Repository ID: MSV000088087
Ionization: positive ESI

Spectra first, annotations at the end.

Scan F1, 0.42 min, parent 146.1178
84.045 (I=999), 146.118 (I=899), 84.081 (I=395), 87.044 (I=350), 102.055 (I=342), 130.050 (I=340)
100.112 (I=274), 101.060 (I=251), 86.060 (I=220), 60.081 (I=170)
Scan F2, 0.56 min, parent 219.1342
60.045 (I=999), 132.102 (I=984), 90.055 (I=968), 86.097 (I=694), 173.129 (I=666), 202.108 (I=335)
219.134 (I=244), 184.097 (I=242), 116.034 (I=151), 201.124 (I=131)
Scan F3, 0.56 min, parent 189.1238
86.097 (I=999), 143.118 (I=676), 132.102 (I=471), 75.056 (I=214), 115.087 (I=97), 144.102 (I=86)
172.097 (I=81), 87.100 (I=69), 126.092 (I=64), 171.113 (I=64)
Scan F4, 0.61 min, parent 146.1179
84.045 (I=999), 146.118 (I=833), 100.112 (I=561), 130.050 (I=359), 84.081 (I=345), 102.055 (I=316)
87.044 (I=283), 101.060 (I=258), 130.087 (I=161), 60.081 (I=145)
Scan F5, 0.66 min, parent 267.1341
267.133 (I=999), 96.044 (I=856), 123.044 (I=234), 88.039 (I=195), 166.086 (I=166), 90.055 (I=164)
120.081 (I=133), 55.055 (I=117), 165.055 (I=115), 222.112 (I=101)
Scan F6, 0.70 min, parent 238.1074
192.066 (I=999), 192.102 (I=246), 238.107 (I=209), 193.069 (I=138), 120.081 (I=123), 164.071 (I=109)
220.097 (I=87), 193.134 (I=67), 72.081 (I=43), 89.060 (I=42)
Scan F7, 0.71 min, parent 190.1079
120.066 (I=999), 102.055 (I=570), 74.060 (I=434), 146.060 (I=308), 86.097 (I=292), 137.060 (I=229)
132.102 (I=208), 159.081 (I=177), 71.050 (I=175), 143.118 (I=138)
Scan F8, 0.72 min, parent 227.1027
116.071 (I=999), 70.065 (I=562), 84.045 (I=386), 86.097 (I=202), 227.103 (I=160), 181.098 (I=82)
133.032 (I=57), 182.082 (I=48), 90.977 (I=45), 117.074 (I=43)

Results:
F1 (146.1178): The ion is C7H16NO2+. Confidence 1.00.
Peak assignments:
  60.081 = C3H10N+
  84.045 = C4H6NO+
  84.081 = C5H10N+
  86.060 = C4H8NO+
  87.044 = C4H7O2+
  100.112 = C6H14N+
  101.060 = C5H9O2+
  102.055 = C4H8NO2+
  146.118 = precursor
F2 (219.1342): C9H18N2O4, [M+H]+: Serylleucine or an isomer (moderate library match). CC(C)CC(NC(=O)C(N)CO)C(=O)O.
Peak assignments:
  60.045 = C2H6NO+
  86.097 = C5H12N+
  90.055 = C3H8NO2+
  132.102 = C6H14NO2+
  173.129 = C8H17N2O2+
  184.097 = C9H14NO3+
  201.124 = C9H17N2O3+
  202.108 = C9H16NO4+
  219.134 = precursor
F3 (189.1238): Level 3: C8H16N2O3 | [M+H]+ | Gly-Ile or isomer | CCC(C)C(NC(=O)CN)C(=O)O. Class: Organic acids and derivatives > Carboxylic acids and derivatives.
Peak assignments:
  75.056 = C2H7N2O+
  86.097 = C5H12N+
  115.087 = C5H11N2O+
  126.092 = C7H12NO+
  132.102 = C6H14NO2+
  143.118 = C7H15N2O+
  144.102 = C7H14NO2+
  171.113 = C8H15N2O2+
  172.097 = C8H14NO3+
F4 (146.1179): The ion is C7H16NO2+. Confidence 0.99.
Peak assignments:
  60.081 = C3H10N+
  84.045 = C4H6NO+
  84.081 = C5H10N+
  87.044 = C4H7O2+
  100.112 = C6H14N+
  101.060 = C5H9O2+
  102.055 = C4H8NO2+
  130.087 = C6H12NO2+
  146.118 = precursor
F5 (267.1341): Likely formula C13H18N2O4 ([M+H]+, ion C13H19N2O4+). Confidence 0.75.
Chance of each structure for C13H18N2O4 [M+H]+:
  2-(4-aminobutanoylamino)-3-(4-hydroxyphenyl)propanoic acid, NCCCC(=O)NC(Cc1ccc(O)cc1)C(=O)O: 0.41
  CC(CC(N)=O)NC(Cc1ccc(O)cc1)C(=O)O: 0.14
  other: 0.45
Peak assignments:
  55.055 = C4H7+
  88.039 = C3H6NO2+
  90.055 = C3H8NO2+
  96.044 = C5H6NO+
  120.081 = C8H10N+
  123.044 = C7H7O2+
  165.055 = C9H9O3+
  166.086 = C9H12NO2+
  267.133 = precursor
F6 (238.1074): Likely formula C12H15NO4 ([M+H]+, ion C12H16NO4+).
Peak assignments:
  72.081 = C4H10N+
  89.060 = C4H9O2+
  120.081 = C8H10N+
  164.071 = C9H10NO2+
  192.066 = C10H10NO3+
  192.102 = C11H14NO2+
  220.097 = C12H14NO3+
  238.107 = precursor
F7 (190.1079): The ion is C8H16NO4+. Likely class: Carboxylic acids and derivatives.
Peak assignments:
  71.050 = C4H7O+
  74.060 = C3H8NO+
  86.097 = C5H12N+
  102.055 = C4H8NO2+
  120.066 = C4H10NO3+
  132.102 = C6H14NO2+
  137.060 = C8H9O2+
F8 (227.1027): Likely formula C10H14N2O4 ([M+H]+, ion C10H15N2O4+). Likely class: Carboxylic acids and derivatives.
Chance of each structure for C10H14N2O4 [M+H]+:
  PyroGlu-Pro, O=C1CCC(C(=O)N2CCCC2C(=O)O)N1: 0.20
  O=C(O)C1CCC(=O)N1C(=O)C1CCCN1: 0.06
  other: 0.74
Peak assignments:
  70.065 = C4H8N+
  84.045 = C4H6NO+
  86.097 = C5H12N+
  116.071 = C5H10NO2+
  181.098 = C9H13N2O2+
  182.082 = C9H12NO3+
  227.103 = precursor
